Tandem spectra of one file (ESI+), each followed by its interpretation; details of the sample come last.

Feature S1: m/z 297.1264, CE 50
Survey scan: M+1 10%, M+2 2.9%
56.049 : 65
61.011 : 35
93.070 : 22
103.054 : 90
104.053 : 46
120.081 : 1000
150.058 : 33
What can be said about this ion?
[M+H]+, C14H20N2O3S, CSCCC(NC(=O)C(N)Cc1ccccc1)C(=O)O, H-Phe-Met-OH [level 2]. (Carboxylic acids and derivatives). RT 205 s.
Peak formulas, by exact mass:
56.049 C3H6N+
103.054 C8H7+
104.053 C4H10NS+
120.081 C8H10N+ phenylalanine immonium
150.058 C5H12NO2S+

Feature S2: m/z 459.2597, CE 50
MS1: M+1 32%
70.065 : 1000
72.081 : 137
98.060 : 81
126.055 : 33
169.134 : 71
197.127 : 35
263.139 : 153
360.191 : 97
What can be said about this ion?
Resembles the [M+H]+ spectrum of Val-pro-pro (CC(C)C(N)C(=O)N1CCCC1C(=O)N1CCCC1C(=O)O, m/z 312.1918); the precursor differs by +C9H9NO. Formula C24H34N4O5, [M+H]+. RT 206 s.
Peak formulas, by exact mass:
70.065 C4H8N+
72.081 C4H10N+
98.060 C5H8NO+
169.134 C9H17N2O+
263.139 C14H19N2O3+
360.191 C19H26N3O4+ (C5H9NO lost)

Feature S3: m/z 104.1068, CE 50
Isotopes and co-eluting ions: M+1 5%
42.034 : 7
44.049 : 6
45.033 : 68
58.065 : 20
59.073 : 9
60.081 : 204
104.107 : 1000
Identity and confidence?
C5H14NO, seen as [M]+. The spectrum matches Choline, C[N+](C)(C)CCO (MSI level 2). Belongs to Organic nitrogen compounds / Organonitrogen compounds. RT 212 s.
Peak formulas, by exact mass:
44.049 C2H6N+ (C3H8O lost)
45.033 C2H5O+ (C3H9N lost)
58.065 C3H8N+ dimethyliminium
60.081 C3H10N+ protonated trimethylamine
104.107 precursor

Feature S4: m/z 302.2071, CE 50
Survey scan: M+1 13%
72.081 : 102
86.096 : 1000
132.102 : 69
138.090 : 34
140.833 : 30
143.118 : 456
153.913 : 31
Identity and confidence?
C14H28N3O4+; most likely C14H27N3O4 as [M+H]+. No structure assigned. RT 213 s.
Peak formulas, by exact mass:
72.081 C4H10N+
86.096 C5H12N+
132.102 C6H14NO2+
143.118 C7H15N2O+
Ranked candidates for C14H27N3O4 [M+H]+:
Gly-Ile-Ile, CCC(C)C(NC(=O)C(NC(=O)CN)C(C)CC)C(=O)O 17%
Gly-Leu-Ile, CCC(C)C(NC(=O)C(CC(C)C)NC(=O)CN)C(=O)O 5%
Gly-Ile-Leu, CCC(C)C(NC(=O)CN)C(=O)NC(CC(C)C)C(=O)O 4%
other 74%

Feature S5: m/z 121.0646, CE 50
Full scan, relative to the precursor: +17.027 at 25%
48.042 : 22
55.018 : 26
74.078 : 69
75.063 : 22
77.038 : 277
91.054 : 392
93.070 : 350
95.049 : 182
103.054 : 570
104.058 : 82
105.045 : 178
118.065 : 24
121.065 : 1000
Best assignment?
The ion is C8H9O+. RT 214 s.
Peak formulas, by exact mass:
55.018 C3H3O+ (C5H6 lost)
77.038 C6H5+ (C2H4O lost)
91.054 C7H7+ (CH2O lost)
93.070 C7H9+ (CO lost)
95.049 C6H7O+ (C2H2 lost)
103.054 C8H7+ (H2O lost)
121.065 precursor

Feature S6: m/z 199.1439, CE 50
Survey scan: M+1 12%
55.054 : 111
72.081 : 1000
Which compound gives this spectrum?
The ion is C10H19N2O2+. Class: Carboxylic acids and derivatives. RT 215 s.
Peak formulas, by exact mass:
55.054 C4H7+
72.081 C4H10N+
Ranked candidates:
3,6-Diisopropylpiperazine-2,5-dione, CC(C)C1NC(=O)C(C(C)C)NC1=O as [M+H]+ 34%
Valylvaline, CC(C)C(N)C(=O)NC(C(=O)O)C(C)C as [M+H-H2O]+ 5%
3-ethyl-3-methyl-6-propan-2-ylpiperazine-2,5-dione, CCC1(C)NC(=O)C(C(C)C)NC1=O as [M+H]+ 4%
3-propan-2-yl-6-propylpiperazine-2,5-dione, CCCC1NC(=O)C(C(C)C)NC1=O as [M+H]+ 4%
other 53%

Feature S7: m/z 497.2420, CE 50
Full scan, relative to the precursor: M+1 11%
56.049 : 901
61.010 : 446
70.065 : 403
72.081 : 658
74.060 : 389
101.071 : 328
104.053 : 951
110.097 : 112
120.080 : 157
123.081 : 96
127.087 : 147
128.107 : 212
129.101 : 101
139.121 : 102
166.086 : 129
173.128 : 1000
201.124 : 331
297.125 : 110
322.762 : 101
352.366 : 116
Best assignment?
C23H37N4O6S+; most likely C23H36N4O6S as [M+H]+. No structure assigned. RT 216 s.
Peak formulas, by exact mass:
56.049 C3H6N+
61.010 C2H5S+
70.065 C4H8N+
72.081 C4H10N+
74.060 C3H8NO+
101.071 C4H9N2O+
104.053 C4H10NS+
110.097 C7H12N+
120.080 C8H10N+
123.081 C8H11O+
127.087 C6H11N2O+
128.107 C7H14NO+
129.101 C6H13N2O+
166.086 C9H12NO2+
173.128 C8H17N2O2+
201.124 C9H17N2O3+
Ranked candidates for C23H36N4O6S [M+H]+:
CSCCC(NC(=O)C(NC(=O)C(N)C(C)O)C(C)C)C(=O)NC(Cc1ccccc1)C(=O)O (in silico) 16%
other 84%

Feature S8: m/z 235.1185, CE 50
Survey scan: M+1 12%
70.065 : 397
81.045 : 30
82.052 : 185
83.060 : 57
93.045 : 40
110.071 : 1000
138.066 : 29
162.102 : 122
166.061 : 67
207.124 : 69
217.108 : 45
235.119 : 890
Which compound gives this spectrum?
Neutral formula C11H14N4O2 ([M+H]+); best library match Cyclo(his-pro), SMILES O=C1NC(Cc2cnc[nH]2)C(=O)N2CCCC12. Compound class: Organic acids and derivatives > Carboxylic acids and derivatives. RT 217 s.
Peak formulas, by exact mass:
70.065 C4H8N+
81.045 C4H5N2+
83.060 C4H7N2+
93.045 C5H5N2+
110.071 C5H8N3+
138.066 C6H8N3O+ (C5H7NO lost)
162.102 C9H12N3+ (C2H3NO2 lost)
166.061 C7H8N3O2+ (C4H7N lost)
207.124 C10H15N4O+ (CO lost)
217.108 C11H13N4O+ (H2O lost)
235.119 precursor

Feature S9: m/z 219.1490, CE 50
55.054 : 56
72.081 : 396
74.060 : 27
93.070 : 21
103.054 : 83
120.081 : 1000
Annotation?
The ion is C13H19N2O+. RT 217 s.
Peak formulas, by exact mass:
55.054 C4H7+
72.081 C4H10N+
103.054 C8H7+
120.081 C8H10N+ (C5H9NO lost)

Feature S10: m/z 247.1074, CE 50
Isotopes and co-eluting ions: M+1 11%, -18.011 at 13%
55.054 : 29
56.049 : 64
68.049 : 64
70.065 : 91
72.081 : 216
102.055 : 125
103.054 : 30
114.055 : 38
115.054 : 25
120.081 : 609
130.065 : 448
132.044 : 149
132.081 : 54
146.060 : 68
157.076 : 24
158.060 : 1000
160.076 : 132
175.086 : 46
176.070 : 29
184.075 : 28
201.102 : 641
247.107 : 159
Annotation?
C13H15N2O3+; most likely C13H14N2O3 as [M+H]+. No structure assigned. RT 218 s.
Peak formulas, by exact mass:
56.049 C3H6N+
68.049 C4H6N+
70.065 C4H8N+
72.081 C4H10N+
102.055 C4H8NO2+
120.081 C8H10N+
130.065 C9H8N+
132.044 C8H6NO+
132.081 C9H10N+
146.060 C9H8NO+
158.060 C10H8NO+ (C3H7NO2 lost)
160.076 C10H10NO+ (C3H5NO2 lost)
175.086 C10H11N2O+ (C3H4O2 lost)
201.102 C12H13N2O+ (CH2O2 lost)
247.107 precursor
Ranked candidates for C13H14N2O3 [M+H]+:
CC1NC(C(=O)O)CC12C(=O)Nc1ccccc12 (in silico) 15%
other 85%

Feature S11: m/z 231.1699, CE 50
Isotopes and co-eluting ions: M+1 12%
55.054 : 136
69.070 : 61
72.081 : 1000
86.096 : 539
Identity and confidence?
The ion is C11H23N2O3+. Class: Carboxylic acids and derivatives. RT 222 s.
Peak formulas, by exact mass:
55.054 C4H7+
69.070 C5H9+
72.081 C4H10N+
86.096 C5H12N+

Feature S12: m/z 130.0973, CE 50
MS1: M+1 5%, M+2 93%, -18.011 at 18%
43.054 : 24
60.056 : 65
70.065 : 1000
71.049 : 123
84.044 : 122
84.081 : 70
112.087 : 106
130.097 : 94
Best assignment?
C5H12N3O+; most likely C5H11N3O as [M+H]+. No structure assigned. RT 223 s.
Peak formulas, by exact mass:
70.065 C4H8N+ (CH4N2O lost)
71.049 C4H7O+ (CH5N3 lost)
84.044 C4H6NO+ (CH6N2 lost)
112.087 C5H10N3+ (H2O lost)
130.097 precursor
Ranked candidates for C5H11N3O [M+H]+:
4-guanidinobutanal, N=C(N)NCCCC=O 30%
2-hydroxypyrrolidine-1-carboximidamide, N=C(N)N1CCCC1O 15%
other 55%

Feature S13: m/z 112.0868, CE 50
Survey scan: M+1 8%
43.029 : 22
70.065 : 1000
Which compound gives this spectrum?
The ion is C5H10N3+. May be an in-source fragment. RT 227 s.
Peak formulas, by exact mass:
70.065 C4H8N+ (CH2N2 lost)

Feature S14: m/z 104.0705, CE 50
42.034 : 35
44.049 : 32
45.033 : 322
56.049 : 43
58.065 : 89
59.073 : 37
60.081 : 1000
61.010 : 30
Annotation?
C4H10NO2+; most likely C4H9NO2 as [M+H]+. No structure assigned. RT 228 s.
Peak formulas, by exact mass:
45.033 C2H5O+ (C2H5NO lost)
56.049 C3H6N+ (CH4O2 lost)
58.065 C3H8N+ (CH2O2 lost)
60.081 C3H10N+ (CO2 lost)
Ranked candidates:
3-aminoisobutanoic acid, CC(CN)C(=O)O as [M+H]+ 10%
carboxy(trimethyl)azanium, C[N+](C)(C)C(=O)O as [M]+ 6%
gamma-Aminobutyric acid, NCCCC(=O)O as [M+H]+ 4%
other 80%

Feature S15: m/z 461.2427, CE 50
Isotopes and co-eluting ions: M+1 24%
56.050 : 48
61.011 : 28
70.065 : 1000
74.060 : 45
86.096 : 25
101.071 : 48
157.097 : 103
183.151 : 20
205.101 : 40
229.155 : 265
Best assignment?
The ion is C20H37N4O6S+. Class: Carboxylic acids and derivatives. RT 230 s.
Peak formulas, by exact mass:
56.050 C3H6N+
70.065 C4H8N+
74.060 C3H8NO+
101.071 C4H9N2O+
157.097 C7H13N2O2+
229.155 C11H21N2O3+

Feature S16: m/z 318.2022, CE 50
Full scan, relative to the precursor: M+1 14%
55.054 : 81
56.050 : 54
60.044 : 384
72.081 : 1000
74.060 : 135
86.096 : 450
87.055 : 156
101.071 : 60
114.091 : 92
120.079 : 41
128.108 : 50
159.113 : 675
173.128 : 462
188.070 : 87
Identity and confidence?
C14H28N3O5+; most likely C14H27N3O5 as [M+H]+. No structure assigned. Class: Carboxylic acids and derivatives. RT 232 s.
Peak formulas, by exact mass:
55.054 C4H7+
56.050 C3H6N+
60.044 C2H6NO+
72.081 C4H10N+
74.060 C3H8NO+
86.096 C5H12N+
87.055 C3H7N2O+
101.071 C4H9N2O+
114.091 C6H12NO+
128.108 C7H14NO+
159.113 C7H15N2O2+
173.128 C8H17N2O2+
Ranked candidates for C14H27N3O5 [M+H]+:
Ser-Val-Leu, CC(C)CC(NC(=O)C(NC(=O)C(N)CO)C(C)C)C(=O)O 12%
Ser-Leu-Val, CC(C)CC(NC(=O)C(N)CO)C(=O)NC(C(=O)O)C(C)C 6%
Ser-Val-Ile, CCC(C)C(NC(=O)C(NC(=O)C(N)CO)C(C)C)C(=O)O 4%
other 78%

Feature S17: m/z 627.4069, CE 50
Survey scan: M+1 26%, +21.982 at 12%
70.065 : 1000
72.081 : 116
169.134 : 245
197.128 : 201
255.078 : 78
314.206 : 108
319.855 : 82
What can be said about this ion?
The ion is C30H55N6O8+. RT 232 s.
Peak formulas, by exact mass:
70.065 C4H8N+
72.081 C4H10N+
169.134 C9H17N2O+
197.128 C10H17N2O2+
314.206 C15H28N3O4+
Ranked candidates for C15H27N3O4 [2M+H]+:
Pro-Val-Val, CC(C)C(NC(=O)C(NC(=O)C1CCCN1)C(C)C)C(=O)O 30%
other 70%

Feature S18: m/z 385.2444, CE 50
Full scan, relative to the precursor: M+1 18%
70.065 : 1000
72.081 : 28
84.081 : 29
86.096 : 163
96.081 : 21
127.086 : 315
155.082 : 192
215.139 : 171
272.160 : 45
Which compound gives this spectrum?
C18H33N4O5+; most likely C18H32N4O5 as [M+H]+. No structure assigned. Class: Polypeptides. RT 233 s.
Peak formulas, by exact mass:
70.065 C4H8N+
86.096 C5H12N+
127.086 C6H11N2O+
155.082 C7H11N2O2+
215.139 C10H19N2O3+
272.160 C12H22N3O4+
Ranked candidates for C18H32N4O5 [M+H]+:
CCC(C)C(N)C(=O)NCC(=O)N1CCCC1C(=O)NC(C(=O)O)C(C)C (in silico) 12%
other 88%

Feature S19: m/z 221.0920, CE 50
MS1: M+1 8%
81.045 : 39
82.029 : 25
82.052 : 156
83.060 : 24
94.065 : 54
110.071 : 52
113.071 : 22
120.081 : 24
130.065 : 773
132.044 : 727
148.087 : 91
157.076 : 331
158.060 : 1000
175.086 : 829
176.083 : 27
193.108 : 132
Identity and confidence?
C11H13N2O3+; most likely C11H12N2O3 as [M+H]+. No structure assigned. RT 235 s.
Peak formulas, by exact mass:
94.065 C6H8N+
130.065 C9H8N+ (C2H5NO3 lost)
132.044 C8H6NO+ (C3H7NO2 lost)
157.076 C10H9N2+ (CH2O2 + H2O lost)
158.060 C10H8NO+ (CH5NO2 lost)
175.086 C10H11N2O+ (CH2O2 lost)
Ranked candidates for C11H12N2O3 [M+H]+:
Oxindolylalanine, NC(CC1C(=O)Nc2ccccc21)C(=O)O 49%
O=C(O)C1CC2c3ccccc3NOC2N1 4%
2-(3-amino-2-oxo-3,4-dihydro-1H-quinolin-4-yl)acetic acid, NC1C(=O)Nc2ccccc2C1CC(=O)O 4%
O=C(O)C1CC2(O)c3ccccc3NC2N1 3%
other 40%

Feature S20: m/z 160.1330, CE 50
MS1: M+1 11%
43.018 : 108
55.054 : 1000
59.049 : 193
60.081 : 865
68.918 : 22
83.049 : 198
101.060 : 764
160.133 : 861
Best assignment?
The ion is C8H18NO2+. RT 235 s.
Peak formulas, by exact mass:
43.018 C2H3O+
55.054 C4H7+
59.049 C3H7O+
60.081 C3H10N+
83.049 C5H7O+ (C3H11NO lost)
101.060 C5H9O2+ (C3H9N lost)
160.133 precursor

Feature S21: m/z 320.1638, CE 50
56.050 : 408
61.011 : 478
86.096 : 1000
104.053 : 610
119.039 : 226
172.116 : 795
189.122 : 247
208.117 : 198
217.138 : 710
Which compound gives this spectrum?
C13H26N3O4S+; most likely C13H25N3O4S as [M+H]+. No structure assigned. Class: Carboxylic acids and derivatives. RT 239 s.
Peak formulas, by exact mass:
56.050 C3H6N+
61.011 C2H5S+
86.096 C5H12N+
104.053 C4H10NS+
172.116 C9H18NS+
189.122 C8H17N2O3+
Ranked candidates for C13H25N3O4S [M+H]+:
Met-Ile-Gly, CCC(C)C(NC(=O)C(N)CCSC)C(=O)NCC(=O)O 35%
Met-Leu-Gly, CSCCC(N)C(=O)NC(CC(C)C)C(=O)NCC(=O)O 8%
other 57%

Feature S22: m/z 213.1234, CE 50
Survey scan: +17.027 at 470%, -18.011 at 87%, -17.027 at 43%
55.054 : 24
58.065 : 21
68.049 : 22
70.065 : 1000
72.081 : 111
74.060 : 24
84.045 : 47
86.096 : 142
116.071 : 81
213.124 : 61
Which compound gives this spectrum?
C10H17N2O3+; most likely C10H16N2O3 as [M+H]+. No structure assigned. Class: Carboxylic acids and derivatives. RT 244 s.
Peak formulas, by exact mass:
70.065 C4H8N+
72.081 C4H10N+
84.045 C4H6NO+
86.096 C5H12N+
116.071 C5H10NO2+ (C5H7NO lost)
213.124 precursor
Ranked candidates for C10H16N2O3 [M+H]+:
Pro-Pro, O=C(O)C1CCCN1C(=O)C1CCCN1 56%
other 44%

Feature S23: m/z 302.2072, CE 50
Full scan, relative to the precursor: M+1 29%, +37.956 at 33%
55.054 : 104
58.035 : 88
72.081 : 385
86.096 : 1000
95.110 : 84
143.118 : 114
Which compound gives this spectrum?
C14H28N3O4+; most likely C14H27N3O4 as [M+H]+. No structure assigned. RT 247 s.
Peak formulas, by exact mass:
55.054 C4H7+
72.081 C4H10N+
86.096 C5H12N+
143.118 C7H15N2O+
Ranked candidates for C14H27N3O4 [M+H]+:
Ile-Val-Ala, CCC(C)C(N)C(=O)NC(C(=O)NC(C)C(=O)O)C(C)C 5%
Leu-Val-Ala, CC(C)CC(N)C(=O)NC(C(=O)NC(C)C(=O)O)C(C)C 4%
Val-Ile-Ala, CCC(C)C(NC(=O)C(N)C(C)C)C(=O)NC(C)C(=O)O 4%
Ala-Val-Leu, CC(C)CC(NC(=O)C(NC(=O)C(C)N)C(C)C)C(=O)O 3%
other 84%

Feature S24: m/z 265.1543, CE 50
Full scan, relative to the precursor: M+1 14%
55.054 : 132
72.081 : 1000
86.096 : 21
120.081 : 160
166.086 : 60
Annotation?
The ion is C14H21N2O3+. Class: Carboxylic acids and derivatives. RT 250 s.
Peak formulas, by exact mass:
55.054 C4H7+
72.081 C4H10N+
120.081 C8H10N+
166.086 C9H12NO2+ (C5H9NO lost)

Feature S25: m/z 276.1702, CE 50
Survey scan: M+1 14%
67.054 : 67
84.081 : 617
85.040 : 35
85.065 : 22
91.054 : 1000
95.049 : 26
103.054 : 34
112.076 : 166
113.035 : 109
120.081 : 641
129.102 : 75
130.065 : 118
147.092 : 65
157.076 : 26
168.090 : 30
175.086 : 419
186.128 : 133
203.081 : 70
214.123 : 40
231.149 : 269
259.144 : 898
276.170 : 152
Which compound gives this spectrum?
The ion is C15H22N3O2+. Class: Carboxylic acids and derivatives. RT 260 s.
Peak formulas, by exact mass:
67.054 C5H7+
84.081 C5H10N+
91.054 C7H7+
112.076 C6H10NO+
113.035 C4H5N2O2+
120.081 C8H10N+
129.102 C6H13N2O+
130.065 C9H8N+
147.092 C9H11N2+
175.086 C10H11N2O+
186.128 C13H16N+ (C2H6N2O2 lost)
203.081 C11H11N2O2+ (C4H11N lost)
231.149 C14H19N2O+ (CH3NO lost)
259.144 C15H19N2O2+ (NH3 lost)
276.170 precursor

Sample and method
Species: Escherichia coli
Mass spectrometer: Thermo Orbitrap Exploris 240
Treatment: untreated growth control
Strain: clinical isolate
Time: 2 h
Material: culture supernatant
Sample: sample source: E coli bacteria medium supernatant
Study: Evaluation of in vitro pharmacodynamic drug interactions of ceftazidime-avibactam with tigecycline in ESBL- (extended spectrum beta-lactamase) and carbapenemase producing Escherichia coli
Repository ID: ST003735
